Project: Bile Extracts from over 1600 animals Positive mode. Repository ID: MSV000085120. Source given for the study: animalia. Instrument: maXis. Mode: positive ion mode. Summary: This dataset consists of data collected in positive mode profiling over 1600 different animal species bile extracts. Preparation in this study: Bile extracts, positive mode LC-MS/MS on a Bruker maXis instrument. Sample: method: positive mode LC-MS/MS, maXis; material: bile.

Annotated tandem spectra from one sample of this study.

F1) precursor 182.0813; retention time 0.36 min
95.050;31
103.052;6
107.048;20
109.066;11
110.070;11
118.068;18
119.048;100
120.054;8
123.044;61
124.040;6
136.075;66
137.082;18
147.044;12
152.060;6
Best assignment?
Fragments: 147.044 C9H7O2+, 136.075 C8H10NO+, 123.044 C7H7O2+, 119.048 C8H7O+, 95.050 C6H7O+. [M+H]+ of C9H11NO3. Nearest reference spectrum Tyrosine, NC(Cc1ccc(O)cc1)C(=O)O; the fit is partial, so an isomer is as likely. The isomer o-Tyrosine (NC(Cc1ccccc1O)C(=O)O) fits about as well. Class: Organic acids and derivatives > Carboxylic acids and derivatives.

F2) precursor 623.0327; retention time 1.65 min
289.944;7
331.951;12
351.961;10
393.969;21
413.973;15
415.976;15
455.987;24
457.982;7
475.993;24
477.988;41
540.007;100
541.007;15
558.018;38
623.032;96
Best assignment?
Unknown.

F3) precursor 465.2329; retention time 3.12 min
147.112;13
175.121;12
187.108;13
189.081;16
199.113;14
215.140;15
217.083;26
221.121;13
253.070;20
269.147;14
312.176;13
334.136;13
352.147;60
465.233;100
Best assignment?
No annotation.

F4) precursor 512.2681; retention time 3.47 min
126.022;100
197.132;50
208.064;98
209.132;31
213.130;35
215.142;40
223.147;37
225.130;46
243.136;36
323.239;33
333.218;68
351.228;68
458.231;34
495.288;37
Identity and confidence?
Composition C26H42NO7S+; not identified further. Likely class: Steroids and steroid derivatives. (p = 0.97)

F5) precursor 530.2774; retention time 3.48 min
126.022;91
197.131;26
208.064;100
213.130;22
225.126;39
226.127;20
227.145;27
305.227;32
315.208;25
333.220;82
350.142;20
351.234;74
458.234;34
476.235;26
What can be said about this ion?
Fragment formulas: 458.234 C26H36NO4S+, 333.220 C24H29O+, 227.145 C13H23OS+, 225.126 C16H17O+, 208.064 C7H14NO4S+, 126.022 C2H8NO3S+. C26H44NO8S+; most likely C26H43NO8S as [M+H]+. No structure assigned. Likely class: Steroids and steroid derivatives. (p = 0.92).
Ranked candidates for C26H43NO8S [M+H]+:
  CC(C=CC(=O)NCCS(=O)(=O)O)C1CCC2C3C(O)C(O)C4CC(O)CCC4(C)C3CC(O)C12C 0.10
  not listed 0.90

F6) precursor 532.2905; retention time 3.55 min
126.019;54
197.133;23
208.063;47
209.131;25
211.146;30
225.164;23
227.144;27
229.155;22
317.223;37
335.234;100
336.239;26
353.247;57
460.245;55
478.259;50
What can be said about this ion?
Peaks explained: 335.234 C24H31O+, 126.019 C5H4NO3+. C26H46NO8S+; most likely C26H45NO8S as [M+H]+. No structure assigned. Likely class: Steroids and steroid derivatives. (p = 0.93).
Ranked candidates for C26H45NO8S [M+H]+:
  CC(CCC(=O)NCCS(=O)(=O)O)C1CCC2C3C(O)CC4C(O)C(O)CCC4(C)C3CC(O)C12C 0.05
  CC(CCC(=O)NCCS(=O)(=O)O)C1CCC2C3C(O)C(O)C4CC(O)CCC4(C)C3CC(O)C12C (in silico) 0.04
  CC(CCC(=O)NCCS(=O)(=O)O)C1CCC2(O)C3C(O)CC4CC(O)CC(O)C4(C)C3CCC12C 0.04
  not listed 0.87

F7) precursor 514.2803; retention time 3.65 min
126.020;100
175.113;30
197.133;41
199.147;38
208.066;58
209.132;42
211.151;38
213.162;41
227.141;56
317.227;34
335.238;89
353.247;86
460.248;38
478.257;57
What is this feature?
Assigned ions: 478.257 C26H40NO5S+, 126.020 C2H8NO3S+. C26H44NO7S+; most likely C26H43NO7S as [M+H]+. No structure assigned. Likely class: Steroids and steroid derivatives. (p = 0.76).
Ranked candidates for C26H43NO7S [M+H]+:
  7-oxo-taurodeoxycholate, CC(CCC(=O)NCCS(=O)(=O)O)C1CCC2C3C(=O)CC4CC(O)CCC4(C)C3CC(O)C12C 0.11
  CC(CCC(=O)NCCS(=O)(=O)O)C1CCC2C3C(=O)C(O)C4CC(O)CCC4(C)C3CCC12C (in silico) 0.06
  not listed 0.83

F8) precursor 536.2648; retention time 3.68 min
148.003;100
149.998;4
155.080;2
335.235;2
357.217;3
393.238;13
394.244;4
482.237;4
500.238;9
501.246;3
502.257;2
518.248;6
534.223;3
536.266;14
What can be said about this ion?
C26H43NNaO7S+; most likely C26H43NO7S as [M+Na]+. No structure assigned. Likely class: Steroids and steroid derivatives. (p = 0.94)

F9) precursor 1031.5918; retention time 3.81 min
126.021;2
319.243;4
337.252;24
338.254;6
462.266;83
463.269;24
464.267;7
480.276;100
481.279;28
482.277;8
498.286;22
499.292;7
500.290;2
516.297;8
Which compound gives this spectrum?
Composition C52H91N2O14S2+; not identified further. Likely class: Steroids and steroid derivatives. (p = 1.00).
Ranked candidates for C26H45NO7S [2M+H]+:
  taurohyocholic acid, CC(CCC(=O)NCCS(=O)(=O)O)C1CCC2C3C(O)C(O)C4CC(O)CCC4(C)C3CCC12C 0.30
  not listed 0.70

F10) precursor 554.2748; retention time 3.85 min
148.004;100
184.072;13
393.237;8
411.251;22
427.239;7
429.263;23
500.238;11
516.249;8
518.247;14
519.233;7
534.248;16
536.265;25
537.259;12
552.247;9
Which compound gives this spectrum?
C26H45NNaO8S+; most likely C26H45NO8S as [M+Na]+. No structure assigned. Likely class: Steroids and steroid derivatives. (p = 0.98).
Ranked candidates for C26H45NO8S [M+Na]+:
  CC(CCC(=O)NCCS(=O)(=O)O)C1CCC2C3C(O)CC4C(O)C(O)CCC4(C)C3CC(O)C12C 0.07
  CC(CCC(=O)NCCS(=O)(=O)O)C1CCC2(O)C3C(O)CC4CC(O)CC(O)C4(C)C3CCC12C 0.07
  CC(CCC(=O)NCCS(=O)(=O)O)C1CCC2C3C(O)C(O)C4CC(O)CCC4(C)C3CC(O)C12C (in silico) 0.05
  CC(CCC(=O)NCCS(=O)(=O)O)C1CCC2C3C(O)C(O)C4CC(O)C(O)CC4(C)C3CCC12C (in silico) 0.04
  not listed 0.77

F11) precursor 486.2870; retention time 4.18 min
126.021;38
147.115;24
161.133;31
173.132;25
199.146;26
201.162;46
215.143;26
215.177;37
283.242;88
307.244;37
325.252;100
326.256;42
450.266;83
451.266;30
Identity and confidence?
C25H43NO6S, [M+H]+, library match (level 2). SMILES CC(CC(=O)NCCS(=O)(=O)O)C1CCC2C3C(O)CC4CC(O)CCC4(C)C3CCC12C

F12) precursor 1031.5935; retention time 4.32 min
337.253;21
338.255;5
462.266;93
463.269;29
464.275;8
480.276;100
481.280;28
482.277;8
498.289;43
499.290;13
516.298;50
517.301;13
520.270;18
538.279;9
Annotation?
Composition C52H91N2O14S2+; not identified further. Likely class: Steroids and steroid derivatives. (p = 1.00)

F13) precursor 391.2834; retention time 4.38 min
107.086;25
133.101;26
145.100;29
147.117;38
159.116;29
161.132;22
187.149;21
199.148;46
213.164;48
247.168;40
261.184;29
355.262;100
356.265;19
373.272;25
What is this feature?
Main product ions: 355.262 C24H35O2+, 247.168 C16H23O2+, 213.164 C16H21+, 199.148 C15H19+, 147.117 C11H15+, 145.100 C11H13+. cholic acid, C24H40O5, [M+H-H2O]+, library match (level 2). SMILES C(=O)(O)CCC(C)C1CCC2C3C(O)CC4CC(O)CCC4(C)C3CC(O)C12C Ambiguous: 3a,4b,7a-trihydroxy-5b-cholanoic acid (CC(CCC(=O)O)C1CCC2C3C(O)CC4C(O)C(O)CCC4(C)C3CCC12C) fits too. Compound class: Steroids and steroid derivatives.

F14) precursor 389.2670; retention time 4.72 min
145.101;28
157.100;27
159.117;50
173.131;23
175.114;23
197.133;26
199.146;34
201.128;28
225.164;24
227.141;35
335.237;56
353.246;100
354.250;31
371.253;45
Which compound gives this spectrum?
Fragments: 353.246 C24H33O2+, 335.237 C24H31O+, 227.141 C16H19O+, 199.146 C15H19+, 159.117 C12H15+, 145.101 C11H13+. Composition C24H37O4+; not identified further. Likely class: Steroids and steroid derivatives. (p = 1.00)

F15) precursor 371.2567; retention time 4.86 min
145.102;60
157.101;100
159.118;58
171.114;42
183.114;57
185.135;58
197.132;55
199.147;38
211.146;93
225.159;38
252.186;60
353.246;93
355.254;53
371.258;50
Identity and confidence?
Main product ions: 353.246 C24H33O2+, 211.146 C16H19+, 157.101 C12H13+, 145.102 C11H13+. C24H35O3+; most likely C24H38O5 as [M+H-2H2O]+. No structure assigned. Likely class: Steroids and steroid derivatives. (p = 0.91).
Ranked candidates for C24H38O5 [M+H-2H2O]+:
  CC(CCC(=O)O)C1CCC2C3C(=CC(O)C12C)C1(C)CCC(O)CC1CC3O 0.18
  not listed 0.82

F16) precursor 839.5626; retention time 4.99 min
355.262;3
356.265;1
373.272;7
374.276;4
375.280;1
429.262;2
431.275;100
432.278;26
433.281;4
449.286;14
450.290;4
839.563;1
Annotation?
Composition C48H80NaO10+; not identified further. Likely class: Steroids and steroid derivatives. (p = 1.00)

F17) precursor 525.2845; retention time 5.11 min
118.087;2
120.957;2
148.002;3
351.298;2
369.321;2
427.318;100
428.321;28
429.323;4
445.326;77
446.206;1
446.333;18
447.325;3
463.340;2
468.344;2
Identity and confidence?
Peaks explained: 445.326 C26H46NaO4+, 427.318 C26H44NaO3+. C26H46NaO7S+; most likely C26H46O7S as [M+Na]+. No structure assigned. Likely class: Steroids and steroid derivatives. (p = 0.96)

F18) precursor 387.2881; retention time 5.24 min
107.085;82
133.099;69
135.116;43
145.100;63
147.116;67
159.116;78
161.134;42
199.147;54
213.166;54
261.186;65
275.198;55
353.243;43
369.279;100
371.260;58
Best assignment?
Composition C25H39O3+; not identified further. Likely class: Steroids and steroid derivatives. (p = 1.00)

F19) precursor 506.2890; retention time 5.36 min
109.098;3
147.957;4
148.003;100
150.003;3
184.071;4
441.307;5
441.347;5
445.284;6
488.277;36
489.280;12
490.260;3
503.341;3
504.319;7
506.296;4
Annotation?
C26H45NNaO5S+; most likely C26H45NO5S as [M+Na]+. No structure assigned. Likely class: Steroids and steroid derivatives. (p = 0.94).
Ranked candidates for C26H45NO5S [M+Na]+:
  CC(CCC(=O)NCCS(=O)(=O)O)C1CCC2C3C(O)CC4CCCCC4(C)C3CCC12C 0.08
  CC(CCC(=O)NCCS(=O)(=O)O)C1CCC2C3CCC4CC(O)CCC4(C)C3CC(C)C12 0.04
  not listed 0.88

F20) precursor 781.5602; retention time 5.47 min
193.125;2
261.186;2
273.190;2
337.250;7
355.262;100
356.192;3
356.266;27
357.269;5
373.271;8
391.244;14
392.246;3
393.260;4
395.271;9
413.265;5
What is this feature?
Composition C48H77O8+; not identified further. Likely class: Steroids and steroid derivatives. (p = 0.99)
